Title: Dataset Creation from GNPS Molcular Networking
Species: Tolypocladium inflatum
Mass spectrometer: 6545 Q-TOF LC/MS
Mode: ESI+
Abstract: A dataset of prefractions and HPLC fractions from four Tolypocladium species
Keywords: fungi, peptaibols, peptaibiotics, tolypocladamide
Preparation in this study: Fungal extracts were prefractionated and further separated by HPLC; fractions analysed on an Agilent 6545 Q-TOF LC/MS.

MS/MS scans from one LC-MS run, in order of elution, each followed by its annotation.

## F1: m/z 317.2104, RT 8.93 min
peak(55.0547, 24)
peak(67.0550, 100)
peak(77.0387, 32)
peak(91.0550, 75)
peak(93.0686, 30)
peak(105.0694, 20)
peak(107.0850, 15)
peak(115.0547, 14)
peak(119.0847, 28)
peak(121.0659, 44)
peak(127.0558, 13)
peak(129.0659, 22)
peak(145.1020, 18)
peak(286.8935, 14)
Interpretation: Composition C20H29O3+; not identified further.
Structure candidates, most likely first: 9% PGI2, CCCCCC(O)C=CC1C(O)CC2OC(=CCCCC(=O)O)CC21 as [M+H-2H2O]+; 4% CC12C=CC(=O)C=C1CCC1C2CCC2(C)C1CC(O)C2(C)O as [M+H]+; 4% CC12C=CC(=O)C=C1CCC1C2CCC2(C)C1C(O)CC2(C)O as [M+H]+; 83% not listed
Peak formulas, by exact mass: m/z 55.0547 C4H7+; m/z 67.0550 C5H7+; m/z 77.0387 C6H5+; m/z 91.0550 C7H7+; m/z 105.0694 C8H9+; m/z 107.0850 C8H11+; m/z 115.0547 C9H7+; m/z 121.0659 C8H9O+ (C12H20O2 lost); m/z 145.1020 C11H13+ (C9H16O3 lost)

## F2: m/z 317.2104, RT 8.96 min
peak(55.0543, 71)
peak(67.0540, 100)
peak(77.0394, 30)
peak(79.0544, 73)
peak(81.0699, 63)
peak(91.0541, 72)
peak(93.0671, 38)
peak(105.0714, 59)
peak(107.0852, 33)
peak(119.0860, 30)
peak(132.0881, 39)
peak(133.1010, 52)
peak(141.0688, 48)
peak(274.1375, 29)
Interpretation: Composition C20H29O3+; not identified further.
Peak formulas, by exact mass: m/z 55.0543 C4H7+; m/z 67.0540 C5H7+; m/z 77.0394 C6H5+; m/z 79.0544 C6H7+; m/z 81.0699 C6H9+; m/z 91.0541 C7H7+; m/z 107.0852 C8H11+; m/z 119.0860 C9H11+ (C11H18O3 lost); m/z 133.1010 C10H13+ (C10H16O3 lost)

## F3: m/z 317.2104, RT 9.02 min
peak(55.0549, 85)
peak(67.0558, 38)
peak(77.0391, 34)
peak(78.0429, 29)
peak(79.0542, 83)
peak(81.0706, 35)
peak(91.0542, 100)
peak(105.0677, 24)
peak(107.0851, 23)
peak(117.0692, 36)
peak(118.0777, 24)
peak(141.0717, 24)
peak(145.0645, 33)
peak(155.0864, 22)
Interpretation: Composition C20H29O3+; not identified further.
Structure candidates, most likely first: 8% PGI2, CCCCCC(O)C=CC1C(O)CC2OC(=CCCCC(=O)O)CC21 as [M+H-2H2O]+; 6% 15-deoxy-PGJ2, CCCCCC=CC=C1C(=O)C=CC1CC=CCCCC(=O)O as [M+H]+; 6% Prostaglandin H2, CCCCCC(O)C=CC1C2CC(OO2)C1CC=CCCCC(=O)O as [M+H-2H2O]+; 80% not listed
Peak formulas, by exact mass: m/z 55.0549 C4H7+; m/z 77.0391 C6H5+; m/z 79.0542 C6H7+; m/z 81.0706 C6H9+; m/z 91.0542 C7H7+; m/z 107.0851 C8H11+; m/z 117.0692 C9H9+; m/z 118.0777 C9H10+•; m/z 145.0645 C10H9O+ (C10H20O2 lost); m/z 155.0864 C12H11+ (C8H18O3 lost)

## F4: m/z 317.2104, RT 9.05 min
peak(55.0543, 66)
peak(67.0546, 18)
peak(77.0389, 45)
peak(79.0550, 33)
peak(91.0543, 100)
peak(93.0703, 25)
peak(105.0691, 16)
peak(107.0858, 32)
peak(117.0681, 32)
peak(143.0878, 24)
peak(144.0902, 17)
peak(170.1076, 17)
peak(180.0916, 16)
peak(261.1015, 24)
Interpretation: Composition C20H29O3+; not identified further.
Structure candidates for C20H32O5 [M+H-2H2O]+, most likely first: 9% PGI2, CCCCCC(O)C=CC1C(O)CC2OC(=CCCCC(=O)O)CC21; 4% Prostaglandin H2, CCCCCC(O)C=CC1C2CC(OO2)C1CC=CCCCC(=O)O; 87% not listed
Peak formulas, by exact mass: m/z 55.0543 C4H7+; m/z 67.0546 C5H7+; m/z 77.0389 C6H5+; m/z 79.0550 C6H7+; m/z 91.0543 C7H7+; m/z 93.0703 C7H9+; m/z 107.0858 C8H11+

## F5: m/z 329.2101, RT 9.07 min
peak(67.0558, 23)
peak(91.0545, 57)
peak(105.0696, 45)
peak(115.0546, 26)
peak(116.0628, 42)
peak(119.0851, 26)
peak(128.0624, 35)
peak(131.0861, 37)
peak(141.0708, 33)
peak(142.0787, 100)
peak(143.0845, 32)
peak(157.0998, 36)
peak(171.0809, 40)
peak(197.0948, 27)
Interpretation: Composition C21H29O3+; not identified further.
Peak formulas, by exact mass: m/z 91.0545 C7H7+; m/z 105.0696 C8H9+; m/z 115.0546 C9H7+; m/z 116.0628 C9H8+•; m/z 119.0851 C9H11+; m/z 128.0624 C10H8+•; m/z 131.0861 C10H11+ (C11H18O3 lost); m/z 141.0708 C11H9+ (C10H20O3 lost); m/z 142.0787 C11H10+•; m/z 171.0809 C12H11O+ (C9H18O2 lost)
